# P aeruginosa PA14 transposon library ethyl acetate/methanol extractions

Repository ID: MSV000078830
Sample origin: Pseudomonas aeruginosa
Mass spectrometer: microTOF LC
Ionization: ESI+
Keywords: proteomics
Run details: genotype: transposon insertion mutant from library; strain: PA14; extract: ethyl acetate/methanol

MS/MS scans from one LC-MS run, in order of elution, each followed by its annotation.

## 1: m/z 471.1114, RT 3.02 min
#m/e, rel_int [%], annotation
247.050, 100, 
229.157, 22, 
248.047, 22, 
246.068, 18, C15H8N3O+
469.275, 17, 
211.081, 14, 
276.111, 13, 
215.123, 13, 
294.087, 10, 
118.074, 10, 
266.065, 10, 
441.234, 10, 
459.931, 10, 
210.073, 10, 
234.184, 10, 
363.146, 10, 
410.150, 9, 
259.153, 9, 
187.100, 8, 
286.141, 8, 
287.123, 8, 
120.077, 8, 
335.268, 8, 
231.151, 8, 
279.090, 8, 
167.079, 7, 
186.070, 7, 
403.196, 7, 
-> phenazine-1-carboxylic acid, O=C(O)c1cccc2nc3ccccc3nc12; C13H8N2O2, [2M+Na]+. No standard was run. Class: Diazanaphthalenes. This ion alone may not settle the call.

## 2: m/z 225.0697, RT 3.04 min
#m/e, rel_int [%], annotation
179.061, 100, C12H7N2+
207.057, 23, C13H7N2O+
180.065, 10, 
152.051, 10, C11H6N+
208.060, 6, 
197.073, 6, C12H9N2O+
181.075, 4, 
171.058, 3, 
170.060, 3, 
-> phenazine-1-carboxylic acid, O=C(O)c1cccc2nc3ccccc3nc12; C13H8N2O2, [M+H]+. No standard was run. Class: Diazanaphthalenes.
Structure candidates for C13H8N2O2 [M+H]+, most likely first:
  phenazine-1-carboxylic acid, O=C(O)c1cccc2nc3ccccc3nc12: 1.00
  something else: 0.00

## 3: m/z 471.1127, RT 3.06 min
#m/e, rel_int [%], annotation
247.048, 100, 
246.063, 48, 
248.051, 21, 
403.670, 9, 
207.136, 8, 
224.092, 7, 
340.211, 7, 
352.165, 7, 
244.129, 7, 
261.096, 7, 
385.251, 7, 
70.066, 6, 
183.108, 6, 
240.148, 6, 
231.054, 6, 
289.091, 6, 
412.270, 6, 
118.067, 6, C8H8N+
134.068, 6, 
245.088, 6, 
249.070, 6, 
377.187, 6, 
181.138, 6, 
258.968, 6, 
404.220, 6, 
194.057, 5, 
239.136, 5, 
273.169, 5, 
-> phenazine-1-carboxylic acid, O=C(O)c1cccc2nc3ccccc3nc12; C13H8N2O2, [2M+Na]+. No standard was run. Class: Diazanaphthalenes. This ion alone may not settle the call.

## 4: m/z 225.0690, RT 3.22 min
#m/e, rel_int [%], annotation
179.060, 100, C12H7N2+
207.058, 28, 
225.066, 17, precursor
180.063, 16, 
152.049, 9, C11H6N+
197.069, 8, C12H9N2O+
170.063, 7, 
208.060, 6, 
153.048, 4, 
129.048, 3, 
171.061, 3, 
-> phenazine-1-carboxylic acid, O=C(O)c1cccc2nc3ccccc3nc12; C13H8N2O2, [M+H]+. No standard was run. Class: Diazanaphthalenes.
Structure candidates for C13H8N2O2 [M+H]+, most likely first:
  phenazine-1-carboxylic acid, O=C(O)c1cccc2nc3ccccc3nc12: 0.94
  something else: 0.06

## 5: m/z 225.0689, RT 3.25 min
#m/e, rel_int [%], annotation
179.061, 100, C12H7N2+
207.056, 31, C13H7N2O+
180.064, 18, 
152.049, 8, C11H6N+
197.073, 7, C12H9N2O+
208.059, 7, 
170.058, 5, C11H8NO+
171.056, 4, 
181.074, 3, 
-> phenazine-1-carboxylic acid, O=C(O)c1cccc2nc3ccccc3nc12; C13H8N2O2, [M+H]+. No standard was run. Class: Diazanaphthalenes.
Structure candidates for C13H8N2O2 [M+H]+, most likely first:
  phenazine-1-carboxylic acid, O=C(O)c1cccc2nc3ccccc3nc12: 0.94
  something else: 0.06

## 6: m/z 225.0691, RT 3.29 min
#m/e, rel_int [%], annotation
179.060, 100, C12H7N2+
207.055, 34, C13H7N2O+
180.064, 18, 
152.049, 11, C11H6N+
197.071, 7, C12H9N2O+
208.059, 5, 
153.048, 4, 
171.054, 4, C10H7N2O+
170.060, 3, 
-> phenazine-1-carboxylic acid, O=C(O)c1cccc2nc3ccccc3nc12; C13H8N2O2, [M+H]+. No standard was run. Class: Diazanaphthalenes.
Structure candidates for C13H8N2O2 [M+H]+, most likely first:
  phenazine-1-carboxylic acid, O=C(O)c1cccc2nc3ccccc3nc12: 0.95
  something else: 0.05

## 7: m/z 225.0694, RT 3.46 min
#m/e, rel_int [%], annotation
179.061, 100, C12H7N2+
207.055, 28, C13H7N2O+
225.067, 22, precursor
180.064, 17, 
152.050, 8, C11H6N+
170.061, 5, C11H8NO+
197.072, 5, C12H9N2O+
208.059, 4, 
-> phenazine-1-carboxylic acid, O=C(O)c1cccc2nc3ccccc3nc12; C13H8N2O2, [M+H]+. No standard was run. Class: Diazanaphthalenes.
Structure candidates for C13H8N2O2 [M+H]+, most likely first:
  phenazine-1-carboxylic acid, O=C(O)c1cccc2nc3ccccc3nc12: 0.95
  something else: 0.05

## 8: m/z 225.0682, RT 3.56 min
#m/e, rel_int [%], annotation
179.061, 100, C12H7N2+
180.066, 36, 
207.056, 30, C13H7N2O+
197.073, 9, C12H9N2O+
102.036, 5, 
97.989, 5, 
152.049, 5, C11H6N+
170.053, 4, 
143.918, 4, 
212.064, 4, 
138.960, 4, 
163.033, 4, 
189.059, 3, 
83.083, 3, 
208.063, 3, 
-> phenazine-1-carboxylic acid, O=C(O)c1cccc2nc3ccccc3nc12; C13H8N2O2, [M+H]+. No standard was run. Class: Diazanaphthalenes.
Structure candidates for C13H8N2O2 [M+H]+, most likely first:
  phenazine-1-carboxylic acid, O=C(O)c1cccc2nc3ccccc3nc12: 0.93
  something else: 0.07

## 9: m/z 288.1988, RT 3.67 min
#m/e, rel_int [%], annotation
270.184, 100, C18H24NO+
286.181, 41, 
159.067, 34, 
172.075, 30, C11H10NO+
271.187, 17, 
160.070, 11, 
184.074, 8, 
158.059, 8, C10H8NO+
186.091, 7, C12H12NO+
185.078, 5, 
187.044, 5, 
110.069, 5, 
117.055, 4, 
272.190, 4, 
147.047, 4, 
224.111, 4, 
131.074, 4, 
268.182, 4, 
269.169, 4, 
154.069, 4, 
132.076, 3, 
198.086, 3, 
-> The ion is C18H26NO2+. Class: Quinolines and derivatives.

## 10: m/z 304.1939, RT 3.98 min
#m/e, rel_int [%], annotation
286.181, 100, C18H24NO2+
175.061, 45, 
287.184, 30, 
188.070, 23, C11H10NO2+
186.056, 21, 
174.058, 18, 
130.062, 17, 
176.064, 14, 
146.065, 13, 
200.061, 12, 
158.054, 9, 
172.073, 8, 
230.120, 8, C14H16NO2+
240.132, 8, 
284.180, 8, 
302.177, 8, 
99.046, 7, C5H7O2+
153.975, 7, 
220.169, 7, C14H22NO+
147.070, 7, 
177.061, 7, 
224.102, 7, 
214.092, 6, 
285.214, 6, 
93.068, 6, C7H9+
155.092, 6, 
159.062, 6, 
226.081, 6, 
-> The ion is C18H26NO3+. Class: Quinolines and derivatives.

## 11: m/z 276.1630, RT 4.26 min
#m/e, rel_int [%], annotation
175.061, 100, 
276.160, 71, precursor
146.060, 24, C9H8NO+
274.176, 21, 
202.088, 20, C12H12NO2+
147.070, 15, 
188.074, 15, 
159.065, 12, 
176.066, 7, 
230.118, 5, C14H16NO2+
158.070, 5, 
174.056, 4, C10H8NO2+
77.039, 4, C6H5+
160.057, 4, 
178.055, 4, 
189.074, 4, 
242.151, 4, 
186.080, 4, 
256.175, 3, 
133.051, 3, 
203.092, 3, 
-> Ion C16H22NO3+, likely [M+H]+ of C16H21NO3; structure open. Class: Quinolines and derivatives.
Structure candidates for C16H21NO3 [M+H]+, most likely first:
  CCCCCCCc1c(O)c(O)c2ccccc2[n+]1[O-] (in silico): 0.10
  3-hydroxy-2-(7-hydroxyheptyl)-1H-quinolin-4-one, OCCCCCCCc1nc2ccccc2c(O)c1O (in silico): 0.03
  something else: 0.87

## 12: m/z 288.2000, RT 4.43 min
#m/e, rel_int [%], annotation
288.197, 100, precursor
159.068, 36, 
186.092, 15, C12H12NO+
162.057, 14, 
172.074, 12, C11H10NO+
286.183, 6, 
158.060, 5, C10H8NO+
160.071, 5, 
175.064, 5, 
200.109, 4, C13H14NO+
173.081, 4, 
198.091, 3, 
184.075, 3, 
130.067, 2, C9H8N+
270.185, 2, C18H24NO+
187.092, 2, 
163.060, 2, 
144.047, 2, 
176.071, 1, 
145.048, 1, 
214.124, 1, 
188.071, 1, 
146.062, 1, 
228.142, 1, 
-> The ion is C18H26NO2+. Class: Quinolines and derivatives.

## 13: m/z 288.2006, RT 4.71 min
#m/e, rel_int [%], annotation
288.198, 100, precursor
175.063, 34, 
286.216, 10, 
188.071, 7, C11H10NO2+
147.068, 4, 
146.060, 4, C9H8NO+
176.067, 3, 
159.069, 3, 
189.077, 2, 
202.088, 1, 
-> The ion is C18H26NO2+. Class: Quinolines and derivatives.

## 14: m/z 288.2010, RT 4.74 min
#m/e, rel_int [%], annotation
288.198, 100, precursor
175.063, 33, 
188.072, 9, C11H10NO2+
286.213, 5, 
176.067, 4, 
147.068, 4, 
146.061, 4, C9H8NO+
189.077, 2, 
159.069, 1, 
202.087, 1, 
-> The ion is C18H26NO2+. Class: Quinolines and derivatives.

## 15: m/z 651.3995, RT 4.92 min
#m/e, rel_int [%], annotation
153.129, 100, C10H17O+
171.139, 88, C10H19O2+
135.117, 26, C10H15+
239.094, 13, C12H15O5+
172.142, 12, 
189.149, 9, C10H21O3+
154.131, 8, 
97.063, 7, C6H9O+
275.114, 6, C12H19O7+
293.126, 6, C12H21O8+
129.056, 6, C6H9O3+
171.065, 6, C8H11O4+
111.113, 5, 
85.029, 5, C4H5O2+
153.056, 4, C8H9O3+
147.067, 4, 
257.102, 4, 
183.068, 4, 
111.046, 4, 
95.083, 4, 
-> The ion is C32H59O13+. Class: Fatty Acyls.

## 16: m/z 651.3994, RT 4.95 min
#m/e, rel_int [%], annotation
171.139, 100, C10H19O2+
153.128, 96, C10H17O+
135.118, 25, C10H15+
189.147, 12, C10H21O3+
239.093, 10, C12H15O5+
172.142, 8, 
154.131, 7, 
171.067, 6, C8H11O4+
85.028, 6, C4H5O2+
275.116, 5, C12H19O7+
97.064, 5, C6H9O+
111.114, 5, 
153.055, 5, C8H9O3+
257.103, 5, C12H17O6+
136.121, 4, 
293.124, 4, C12H21O8+
129.058, 4, 
-> The ion is C32H59O13+. Class: Fatty Acyls.

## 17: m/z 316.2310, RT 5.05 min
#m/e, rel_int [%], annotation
316.229, 100, precursor
159.068, 23, 
314.212, 18, 
175.063, 11, 
172.075, 7, C11H10NO+
186.091, 7, C12H12NO+
162.057, 5, C9H8NO2+
298.216, 5, C20H28NO+
160.073, 4, 
158.059, 4, C10H8NO+
174.057, 3, C10H8NO2+
176.067, 3, 
188.072, 3, C11H10NO2+
146.062, 3, 
189.076, 2, 
147.067, 1, 
130.067, 1, 
214.126, 1, 
200.105, 1, C13H14NO+
173.083, 1, 
177.062, 1, 
-> Ion C20H30NO2+, likely [M+H]+ of C20H29NO2; structure open. Class: Quinolines and derivatives.
Structure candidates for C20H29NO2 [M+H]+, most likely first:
  1-hydroxy-2-undecylquinolin-4-one, CCCCCCCCCCCc1cc(=O)c2ccccc2n1O: 0.46
  3-hydroxy-2-undecyl-1H-quinolin-4-one, CCCCCCCCCCCc1[nH]c2ccccc2c(=O)c1O: 0.06
  2-decyl-1-hydroxy-3-methylquinolin-4-one, CCCCCCCCCCc1c(C)c(=O)c2ccccc2n1O: 0.04
  something else: 0.44

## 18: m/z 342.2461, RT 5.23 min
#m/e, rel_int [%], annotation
342.245, 100, precursor
159.069, 35, 
172.077, 16, C11H10NO+
184.076, 10, C12H10NO+
175.063, 8, 
162.056, 8, C9H8NO2+
160.076, 8, C10H10NO+
324.237, 8, 
186.090, 7, C12H12NO+
176.064, 7, 
200.105, 6, C13H14NO+
325.233, 6, 
173.087, 5, 
146.056, 5, 
174.055, 5, C10H8NO2+
240.142, 5, 
188.072, 3, C11H10NO2+
244.133, 3, C15H18NO2+
230.119, 3, C14H16NO2+
198.089, 3, C13H12NO+
228.141, 2, C15H18NO+
133.052, 2, 
240.236, 2, 
268.170, 2, C18H22NO+
298.218, 2, C20H28NO+
216.168, 2, 
158.062, 2, 
216.098, 2, 
-> Ion C22H32NO2+, likely [M+H]+ of C22H31NO2; structure open. Class: Quinolines and derivatives.

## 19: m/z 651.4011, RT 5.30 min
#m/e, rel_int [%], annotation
153.129, 100, C10H17O+
171.140, 39, C10H19O2+
135.119, 34, C10H15+
649.433, 18, 
275.109, 13, 
97.064, 12, C6H9O+
95.086, 10, C7H11+
154.134, 9, 
293.121, 9, C12H21O8+
153.053, 9, C8H9O3+
239.089, 9, C12H15O5+
189.148, 9, C10H21O3+
83.054, 8, 
111.049, 7, 
87.033, 6, 
140.090, 6, 
183.082, 6, C13H11O+
172.076, 5, 
649.285, 5, 
323.263, 5, 
648.181, 5, 
193.090, 5, 
147.066, 5, C6H11O4+
444.157, 5, 
235.170, 5, C15H23O2+
359.995, 5, 
107.087, 4, C8H11+
136.116, 4, 
-> Ion C32H59O13+, likely [M+H]+ of C32H58O13; structure open. Class: Fatty Acyls.
Structure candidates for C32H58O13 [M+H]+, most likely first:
  Rha-Rha-C10-C10, CCCCCCCC(CC(=O)O)OC(=O)CC(CCCCCCC)OC1OC(C)C(O)C(O)C1OC1OC(C)C(O)C(O)C1O: 0.49
  CCCCCCCC(CC(=O)O)OC(=O)CC(CCCCCCC)OC1OC(C)C(O)C(OC2OC(C)C(O)C(O)C2O)C1O: 0.10
  something else: 0.41

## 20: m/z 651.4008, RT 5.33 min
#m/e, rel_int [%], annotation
153.127, 100, C10H17O+
171.137, 81, C10H19O2+
135.120, 38, 
239.092, 38, C12H15O5+
189.152, 26, 
85.029, 13, C4H5O2+
231.083, 13, C17H11O+
71.045, 11, 
129.052, 11, 
136.061, 11, 
275.107, 11, C19H15O2+
111.041, 10, 
130.076, 10, 
211.100, 9, 
153.061, 9, 
113.065, 9, 
147.060, 8, 
190.161, 8, 
261.848, 8, 
293.124, 8, C12H21O8+
323.263, 7, 
329.134, 7, 
561.275, 7, 
69.072, 7, C5H9+
156.086, 7, 
189.081, 7, 
559.118, 7, 
95.081, 7, 
-> Ion C32H59O13+, likely [M+H]+ of C32H58O13; structure open. Class: Fatty Acyls.
Structure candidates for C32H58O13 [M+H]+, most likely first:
  Rha-Rha-C10-C10, CCCCCCCC(CC(=O)O)OC(=O)CC(CCCCCCC)OC1OC(C)C(O)C(O)C1OC1OC(C)C(O)C(O)C1O: 0.50
  CCCCCCCC(CC(=O)O)OC(=O)CC(CCCCCCC)OC1OC(C)C(O)C(OC2OC(C)C(O)C(O)C2O)C1O: 0.08
  something else: 0.42

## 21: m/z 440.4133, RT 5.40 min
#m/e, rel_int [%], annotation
340.323, 100, C21H42NO2+
283.265, 35, C18H35O2+
440.419, 26, 
284.268, 22, 
341.328, 22, 
300.288, 19, C18H38NO2+
102.088, 12, 
342.332, 6, 
184.188, 6, 
165.026, 5, 
85.064, 4, C5H9O+
129.111, 4, 
306.938, 4, 
84.079, 4, 
301.300, 4, 
183.152, 3, 
212.148, 3, 
285.268, 3, 
300.175, 3, 
365.166, 3, 
366.324, 3, 
-> Ion C27H54NO3+, likely [M+H]+ of C27H53NO3; structure open. Class: Fatty Acyls.
Structure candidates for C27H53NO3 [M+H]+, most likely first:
  CCCCCCCCCCCCCCCC(=O)OCCN1C(C)(C)CC(O)CC1(C)C (in silico): 0.21
  something else: 0.79

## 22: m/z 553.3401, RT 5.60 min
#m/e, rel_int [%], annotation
553.334, 100, precursor
407.275, 55, C22H40NaO5+
357.189, 46, 
211.132, 29, 
358.198, 7, 
408.288, 7, 
212.135, 6, 
187.056, 6, 
263.044, 5, 
409.168, 5, 
271.122, 5, 
263.115, 5, C11H19O7+
354.331, 4, 
116.989, 3, 
289.138, 3, C15H22NaO4+
317.115, 3, 
323.141, 3, 
158.995, 3, 
448.101, 3, 
203.019, 3, C7H7O7+
355.437, 3, 
410.165, 3, 
409.278, 3, 
287.111, 3, 
347.150, 3, 
169.049, 3, C8H9O4+
196.086, 3, 
244.139, 2, 
-> Ion C28H50NaO9+, likely [M+Na]+ of C28H50O9; structure open. Class: Fatty Acyls.
Structure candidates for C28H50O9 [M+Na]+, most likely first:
  CCCCCCC=CCC(CC(=O)OC(CCCCCCC)CC(=O)O)OC1OC(C)C(O)C(O)C1O: 0.12
  CCCCCCCC=CC(CC(=O)O)OC(=O)CC(CCCCCCC)OC1OC(C)C(O)C(O)C1O (in silico): 0.11
  something else: 0.77
